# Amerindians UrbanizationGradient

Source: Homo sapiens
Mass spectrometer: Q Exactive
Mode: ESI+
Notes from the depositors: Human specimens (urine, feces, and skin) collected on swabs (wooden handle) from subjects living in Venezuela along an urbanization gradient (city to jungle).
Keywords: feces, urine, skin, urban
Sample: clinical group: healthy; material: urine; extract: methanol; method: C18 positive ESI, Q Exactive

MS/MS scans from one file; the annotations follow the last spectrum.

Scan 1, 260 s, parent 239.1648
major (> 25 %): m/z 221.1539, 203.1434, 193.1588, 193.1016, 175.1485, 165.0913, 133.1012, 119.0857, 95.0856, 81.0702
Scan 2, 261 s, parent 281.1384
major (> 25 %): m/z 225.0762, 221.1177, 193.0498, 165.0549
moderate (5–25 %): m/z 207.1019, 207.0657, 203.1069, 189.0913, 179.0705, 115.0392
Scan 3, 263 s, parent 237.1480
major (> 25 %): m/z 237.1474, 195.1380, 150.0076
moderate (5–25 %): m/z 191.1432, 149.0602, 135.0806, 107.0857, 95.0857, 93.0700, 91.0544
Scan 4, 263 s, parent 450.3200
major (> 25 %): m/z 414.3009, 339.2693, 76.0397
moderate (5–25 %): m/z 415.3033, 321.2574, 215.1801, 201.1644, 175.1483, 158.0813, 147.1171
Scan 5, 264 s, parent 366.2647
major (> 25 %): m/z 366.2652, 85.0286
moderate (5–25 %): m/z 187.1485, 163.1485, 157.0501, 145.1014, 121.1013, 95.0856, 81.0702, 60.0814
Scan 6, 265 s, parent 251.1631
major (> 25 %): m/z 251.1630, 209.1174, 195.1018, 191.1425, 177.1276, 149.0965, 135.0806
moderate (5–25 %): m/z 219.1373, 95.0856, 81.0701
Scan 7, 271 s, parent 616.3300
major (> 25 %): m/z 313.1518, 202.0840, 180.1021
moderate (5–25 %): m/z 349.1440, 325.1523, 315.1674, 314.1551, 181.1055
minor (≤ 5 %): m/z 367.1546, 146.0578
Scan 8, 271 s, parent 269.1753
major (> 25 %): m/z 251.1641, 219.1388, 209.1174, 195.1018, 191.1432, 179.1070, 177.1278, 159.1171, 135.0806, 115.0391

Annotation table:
1 (239.1648): Likely formula C14H22O3 ([M+H]+, ion C14H23O3+).
Fragment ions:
- m/z 81.0702 C6H9+
- m/z 95.0856 C7H11+
- m/z 119.0857 C9H11+
- m/z 133.1012 C10H13+
- m/z 165.0913 C10H13O2+
- m/z 175.1485 C13H19+
- m/z 193.1588 C13H21O+
- m/z 203.1434 C14H19O+
- m/z 221.1539 C14H21O2+
Chance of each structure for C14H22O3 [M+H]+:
- 3,4-Dimethyl-5-pentyl-2-furanpropanoic acid, CCCCCc1oc(CCC(=O)O)c(C)c1C: 0.16
- 4-methylidene-2-octyl-5-oxooxolane-3-carbaldehyde, C=C1C(=O)OC(CCCCCCCC)C1C=O: 0.08
- something else: 0.76
2 (281.1384): Composition C15H21O5+; not identified further.
Fragment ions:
- m/z 115.0392 C5H7O3+
- m/z 165.0549 C9H9O3+
- m/z 179.0705 C10H11O3+
- m/z 189.0913 C12H13O2+
- m/z 193.0498 C10H9O4+
- m/z 203.1069 C13H15O2+
- m/z 207.0657 C11H11O4+
- m/z 207.1019 C12H15O3+
- m/z 221.1177 C13H17O3+
- m/z 225.0762 C11H13O5+
3 (237.1480): Composition C14H21O3+; not identified further.
Fragment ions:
- m/z 91.0544 C7H7+
- m/z 93.0700 C7H9+
- m/z 95.0857 C7H11+
- m/z 107.0857 C8H11+
- m/z 135.0806 C9H11O+
- m/z 149.0602 C9H9O2+
- m/z 191.1432 C13H19O+
- m/z 195.1380 C12H19O2+
- m/z 237.1474 precursor
4 (450.3200): [M+H]+, C26H43NO5, CC(CCC(=O)NCC(=O)O)C1CCC2C3C(O)CC4CC(O)CCC4(C)C3CCC12C, Glycoursodeoxycholic acid [level 2] A positional isomer or stereoisomer could give the same spectrum. (Lipids and lipid-like molecules > Steroids and steroid derivatives).
Fragment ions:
- m/z 76.0397 C2H6NO2+
- m/z 147.1171 C11H15+
- m/z 158.0813 C7H12NO3+
- m/z 175.1483 C13H19+
- m/z 201.1644 C15H21+
- m/z 215.1801 C16H23+
- m/z 321.2574 C24H33+
- m/z 339.2693 C24H35O+
- m/z 414.3009 C26H40NO3+
5 (366.2647): Fragments are those of a acylcarnitine. Mass fits CAR 14:3, C21H35NO4, as [M+H]+.
Fragment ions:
- m/z 60.0814 C3H10N+
- m/z 81.0702 C6H9+
- m/z 85.0286 C4H5O2+
- m/z 95.0856 C7H11+
- m/z 121.1013 C9H13+
- m/z 145.1014 C11H13+
- m/z 157.0501 C7H9O4+
- m/z 163.1485 C12H19+
- m/z 187.1485 C14H19+
- m/z 366.2652 precursor
6 (251.1631): No confident match or formula.
7 (616.3300): Unknown.
8 (269.1753): Likely formula C15H24O4 ([M+H]+, ion C15H25O4+).
Fragment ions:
- m/z 115.0391 C5H7O3+
- m/z 135.0806 C9H11O+
- m/z 159.1171 C12H15+
- m/z 177.1278 C12H17O+
- m/z 179.1070 C11H15O2+
- m/z 191.1432 C13H19O+
- m/z 195.1018 C11H15O3+
- m/z 209.1174 C12H17O3+
- m/z 219.1388 C14H19O2+
- m/z 251.1641 C15H23O3+
